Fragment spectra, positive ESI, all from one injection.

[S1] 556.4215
57.070[24.3] = C4H9+
71.086[21.0] = C5H11+
81.070[16.0] = C6H9+
83.086[11.8] = C6H11+
85.101[13.7] = C6H13+
95.086[27.3] = C7H11+
135.117[35.4] = C10H15+
145.101[15.3] = C11H13+
163.112[63.4] = C11H15O+
227.128[86.3] = C12H19O4+
283.153[33.6] = C15H23O5+
313.273[100.0] = C19H37O3+
314.277[18.4]
521.383[30.4] = C31H53O6+ loss of H2O + NH3
Annotation: C31H58NO7+; most likely C31H54O7 as [M+NH4]+. No structure assigned. Likely class: Glycerolipids. Estimated probability 0.99. RT 330 s.

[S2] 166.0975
83.060[3.9]
84.045[20.5] = C4H6NO+ loss of C4H6N2
85.040[4.2] = C3H5N2O+ loss of C5H7N
124.051[2.8]
124.087[100.0] = C6H10N3+ loss of C2H2O
125.071[11.3] = C6H9N2O+ loss of C2H3N
125.082[17.7]
125.090[5.4]
125.972[2.4]
126.066[8.0] = C5H8N3O+ loss of C3H4
148.087[7.8] = C8H10N3+ loss of H2O
149.071[9.6] = C8H9N2O+ loss of NH3
150.066[4.4] = C7H8N3O+ loss of CH4
166.098[69.5] = C8H12N3O+ precursor
Annotation: The ion is C8H12N3O+. Estimated probability 0.99. RT 344 s.

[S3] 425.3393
57.070[11.5] = C4H9+
69.070[14.6] = C5H9+
71.086[9.1] = C5H11+
81.070[18.5] = C6H9+
83.086[9.8] = C6H11+
95.086[22.4] = C7H11+
109.101[16.3] = C8H13+
123.117[8.9] = C9H15+
133.101[9.0]
149.133[9.6] = C11H17+
159.117[9.5] = C12H15+
180.989[9.5]
407.333[13.2] = C29H43O+ loss of H2O
425.341[100.0] = C29H45O2+ precursor
Annotation: The ion is C29H45O2+. Estimated probability 1.00. RT 332 s.

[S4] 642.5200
57.070[36.3] = C4H9+
59.050[37.1] = C3H7O+
69.070[17.8] = C5H9+
71.086[35.3] = C5H11+
81.070[22.2] = C6H9+
85.101[23.4] = C6H13+
87.044[20.7] = C4H7O2+
89.060[100.0] = C4H9O2+
95.086[19.5] = C7H11+
97.101[18.9] = C7H13+
109.101[18.0] = C8H13+
117.091[18.6] = C6H13O2+
125.096[21.2]
133.086[55.8]
Annotation: C33H72NO10+; most likely C33H68O10 as [M+NH4]+. No structure assigned. Likely class: Organooxygen compounds. Estimated probability 0.92. RT 318 s.
Candidates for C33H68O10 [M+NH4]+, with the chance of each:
- CCCCCCCCCCCCCCCOCCOCCOCCOCCOCCOCCOCCOCCOCCO 0.30
- other 0.70

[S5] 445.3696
57.070[12.6] = C4H9+
69.070[19.1] = C5H9+
71.086[14.0] = C5H11+
81.070[28.2] = C6H9+
95.086[32.6] = C7H11+
107.086[18.1] = C8H11+
109.101[24.6] = C8H13+
173.096[15.0] = C12H13O+
175.112[20.9] = C12H15O+
191.107[42.4] = C12H15O2+
287.200[26.9] = C19H27O2+
409.347[23.3] = C29H45O+ loss of 2 H2O
427.358[100.0] = C29H47O2+ loss of H2O
428.361[35.4]
Annotation: C29H49O3+; most likely C29H48O3 as [M+H]+. No structure assigned. Likely class: Steroids and steroid derivatives. Estimated probability 0.97. RT 316 s.

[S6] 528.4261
81.070[55.3] = C6H9+
99.044[7.3] = C5H7O2+
101.060[24.0] = C5H9O2+
119.086[8.9] = C9H11+
129.055[13.6] = C6H9O3+
145.101[8.9] = C11H13+
149.096[22.4] = C10H13O+
163.112[20.1] = C11H15O+
167.107[48.3] = C10H15O2+
191.107[36.5] = C12H15O2+
209.117[100.0] = C12H17O3+
210.121[12.9]
227.128[18.1] = C12H19O4+
493.389[13.2] = C30H53O5+ loss of H2O + NH3
Annotation: C30H58NO6+; most likely C30H54O6 as [M+NH4]+. No structure assigned. Estimated probability 0.96. RT 344 s.

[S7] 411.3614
57.070[3.6] = C4H9+
69.070[1.5] = C5H9+
71.086[2.7] = C5H11+
81.070[19.5] = C6H9+
95.085[1.6] = C7H11+
107.049[4.0] = C7H7O+
107.086[1.8] = C8H11+
109.101[2.9] = C8H13+
121.101[1.6]
135.117[3.1] = C10H15+
157.101[4.7] = C12H13+
163.148[1.4] = C12H19+
258.048[1.3]
411.362[100.0] = C29H47O+ precursor
Annotation: The ion is C29H47O+. Likely class: Steroids and steroid derivatives. Estimated probability 1.00. RT 373 s.

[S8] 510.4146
55.055[17.4] = C4H7+
85.065[33.5] = C5H9O+
99.044[100.0] = C5H7O2+
101.060[45.2] = C5H9O2+
113.060[34.0] = C6H9O2+
129.054[13.2] = C6H9O3+
133.101[47.4]
147.117[20.4] = C11H15+
151.112[14.3] = C10H15O+
157.101[13.4] = C12H13+
165.127[13.4] = C11H17O+
175.112[60.3] = C12H15O+
193.122[83.5] = C12H17O2+
211.133[93.1] = C12H19O3+
Annotation: C30H56NO5+; most likely C30H52O5 as [M+NH4]+. No structure assigned. Estimated probability 0.92. RT 341 s.

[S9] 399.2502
51.984[4.5]
51.999[4.2]
55.055[21.9] = C4H7+
57.070[71.7] = C4H9+ from *CCCC
59.049[4.4] = C3H7O+
73.029[9.6] = C3H5O2+
83.086[25.0] = C6H11+
87.947[4.6]
98.984[7.1] = H4O4P+
101.096[46.5] = C6H13O+ from *CCOCCCC
143.010[11.8] = C2H8O5P+
199.073[100.0] = C6H16O5P+
299.162[24.5] = C12H28O6P+ from *OP(=O)(OCCOCCCC)OCCOCCCC
300.165[6.2]
Annotation: Tri(butoxyethyl)phosphate, CCCCOCCOP(=O)(OCCOCCCC)OCCOCCCC; C18H39O7P, [M+H]+. No standard was run. Likely class: Organic phosphoric acids and derivatives. Estimated probability 0.97. RT 362 s.
Candidates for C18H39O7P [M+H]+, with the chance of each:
- Tri(butoxyethyl)phosphate, CCCCOCCOP(=O)(OCCOCCCC)OCCOCCCC 0.97
- other 0.03

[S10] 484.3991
55.055[12.7] = C4H7+
85.065[32.2] = C5H9O+
99.044[100.0] = C5H7O2+
101.060[38.1] = C5H9O2+
113.060[33.0] = C6H9O2+
129.055[16.4] = C6H9O3+
133.101[44.6]
147.117[17.4] = C11H15+
151.112[10.9] = C10H15O+
157.101[12.1] = C12H13+
175.112[58.0] = C12H15O+
193.122[75.9] = C12H17O2+
211.133[90.8] = C12H19O3+
212.137[11.0]
Annotation: C28H54NO5+; most likely C28H50O5 as [M+NH4]+. No structure assigned. Estimated probability 0.96. RT 340 s.

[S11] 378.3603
57.070[87.6] = C4H9+
71.086[51.0] = C5H11+
73.029[40.9] = C3H5O2+
73.065[21.1] = C4H9O+
81.070[9.9] = C6H9+
85.101[31.1] = C6H13+
89.060[100.0]
103.075[9.4] = C5H11O2+
117.091[24.0] = C6H13O2+
133.086[25.9]
151.097[62.6] = C6H15O4+
156.138[29.9] = C9H18NO+
179.128[13.2] = C8H19O4+
337.104[26.0]
Annotation: The ion is C21H48NO4+. Estimated probability 0.99. RT 323 s.

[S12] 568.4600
111.080[20.0] = C7H11O+
125.096[20.9]
133.101[19.8]
149.096[24.9] = C10H13O+
151.112[25.2] = C10H15O+
153.091[42.8] = C9H13O2+
165.092[32.2] = C10H13O2+
167.107[52.3] = C10H15O2+
169.086[17.4] = C9H13O3+
183.102[100.0] = C10H15O3+
195.102[92.9] = C11H15O3+
213.112[29.5] = C11H17O4+
277.180[42.7] = C17H25O3+
295.190[36.7] = C17H27O4+
Annotation: C33H62NO6+; most likely C33H58O6 as [M+NH4]+. No structure assigned. Estimated probability 0.97. RT 349 s.

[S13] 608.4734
69.070[3.3]
81.070[2.8]
83.086[3.0]
89.060[10.8]
95.085[3.5]
97.101[2.1]
109.101[2.2]
133.086[7.2]
309.278[100.0] = C20H37O2+
310.282[20.9]
Annotation: C32H66NO9+; most likely C32H62O9 as [M+NH4]+. No structure assigned. Likely class: Fatty Acyls. Estimated probability 0.99. RT 320 s.
Candidates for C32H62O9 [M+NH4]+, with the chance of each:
- CCCCCCCCC=CCCCCCCCC(=O)OCCOCCOCCOCCOCCOCCOCCO (in silico) 0.17
- other 0.83

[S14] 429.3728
57.070[3.7] = C4H9+
69.070[6.6] = C5H9+
81.070[13.3] = C6H9+
83.086[4.2] = C6H11+
95.086[13.0] = C7H11+
97.101[4.2] = C7H13+
107.085[3.8] = C8H11+
109.101[6.9] = C8H13+
123.117[4.4] = C9H15+
159.117[3.8] = C12H15+
175.112[6.8] = C12H15O+
393.351[4.9] = C29H45+ loss of 2 H2O
411.363[7.7] = C29H47O+ loss of H2O
429.373[100.0] = C29H49O2+ precursor
Annotation: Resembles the [M+H-H2O]+ spectrum of cholestan-6-oxo-3,5-diol (LMST01010126) (CC(C)CCCC(C)C1CCC2C3CC(=O)C4(O)CC(O)CCC4(C)C3CCC12C, m/z 401.3414); the precursor differs by +C2H4. (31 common, 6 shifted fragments) Ion formula C29H49O2+. The link is tentative. RT 353 s.

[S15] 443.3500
69.070[18.9] = C5H9+
81.070[20.8] = C6H9+
93.070[20.5] = C7H9+
95.086[25.2] = C7H11+
97.065[19.3] = C6H9O+
107.086[12.8] = C8H11+
109.101[17.0] = C8H13+
111.081[19.0] = C7H11O+
125.060[14.1] = C7H9O2+
153.091[65.0] = C9H13O2+
383.331[12.8] = C27H43O+ loss of C2H4O2
425.341[100.0] = C29H45O2+ loss of H2O
426.345[28.3]
443.350[15.7] = C29H47O3+ precursor
Annotation: The ion is C29H47O3+. Estimated probability 1.00. RT 331 s.

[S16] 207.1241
83.061[16.4] = C4H7N2+
84.044[4.0] = C4H6NO+
115.964[9.6]
124.087[21.5] = C6H10N3+ loss of C4H5NO
125.071[3.1]
148.087[23.1] = C8H10N3+ loss of C2H5NO
149.071[6.7] = C8H9N2O+ loss of C2H6N2
150.066[2.9]
165.078[2.9]
165.114[100.0] = C8H13N4+ loss of C2H2O
166.098[29.2] = C8H12N3O+ loss of C2H3N
166.117[7.6]
190.097[3.7]
207.124[28.7] = C10H15N4O+ precursor
Annotation: C10H15N4O+; most likely C10H14N4O as [M+H]+. No structure assigned. Estimated probability 0.79. RT 325 s.

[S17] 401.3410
57.070[19.4] = C4H9+
71.086[18.2] = C5H11+
81.070[22.2] = C6H9+
83.086[15.0] = C6H11+
85.101[11.9] = C6H13+
95.085[17.2] = C7H11+
121.101[22.7]
135.117[56.7] = C10H15+
149.132[16.7] = C11H17+
163.148[21.2] = C12H19+
177.164[10.9] = C13H21+
275.273[43.1] = C20H35+
276.276[14.6]
401.341[100.0] = C27H45O2+ precursor
Annotation: The ion is C27H45O2+. Estimated probability 1.00. RT 349 s.

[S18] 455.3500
69.070[22.7] = C5H9+
81.070[34.0] = C6H9+
93.070[34.9] = C7H9+
95.086[81.9] = C7H11+
107.085[22.6] = C8H11+
109.101[40.3] = C8H13+
121.101[60.2]
123.117[26.7] = C9H15+
183.102[50.0] = C10H15O3+
231.138[74.1] = C15H19O2+
237.149[24.9] = C14H21O3+
437.341[85.4] = C30H45O2+ loss of H2O
438.345[31.2]
455.352[100.0] = C30H47O3+ precursor
Annotation: C30H47O3+; most likely C30H46O3 as [M+H]+. No structure assigned. Likely class: Prenol lipids. Estimated probability 0.96. RT 328 s.

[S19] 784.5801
57.070[2.7]
69.070[4.5] = C5H9+
81.070[3.7]
83.086[3.5]
87.044[3.6]
89.060[28.8] = C4H9O2+
93.070[3.2]
95.085[3.6]
107.085[3.0]
109.101[3.1]
133.086[17.7]
177.112[4.5] = C8H17O4+
309.278[100.0] = C20H37O2+
310.281[19.7]
Annotation: C40H82NO13+; most likely C40H78O13 as [M+NH4]+. No structure assigned. Estimated probability 0.98. RT 317 s.
Candidates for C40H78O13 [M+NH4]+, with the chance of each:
- CCCCCCCCC=CCCCCCCCC(=O)OCCOCCOCCOCCOCCOCCOCCOCCOCCOCCOCCO (in silico) 0.20
- other 0.80

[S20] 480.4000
81.070[12.7] = C6H9+
89.060[8.6]
93.070[9.3] = C7H9+
97.029[14.6] = C5H5O2+
105.070[8.5] = C8H9+
107.085[17.3] = C8H11+
111.044[100.0] = C6H7O2+
133.086[5.6]
133.101[39.5]
135.117[6.8] = C10H15+
161.096[64.0] = C11H13O+
162.100[5.5]
179.107[54.2] = C11H15O2+
447.347[5.4]
Annotation: C29H54NO4+; most likely C29H50O4 as [M+NH4]+. No structure assigned. Estimated probability 0.96. RT 360 s.

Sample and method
Source: Homo sapiens
MS platform: Q Exactive
Material: arm skin swab
Extract: ethanol-water (9:1)
Method: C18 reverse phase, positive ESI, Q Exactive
Time: day 3
Repository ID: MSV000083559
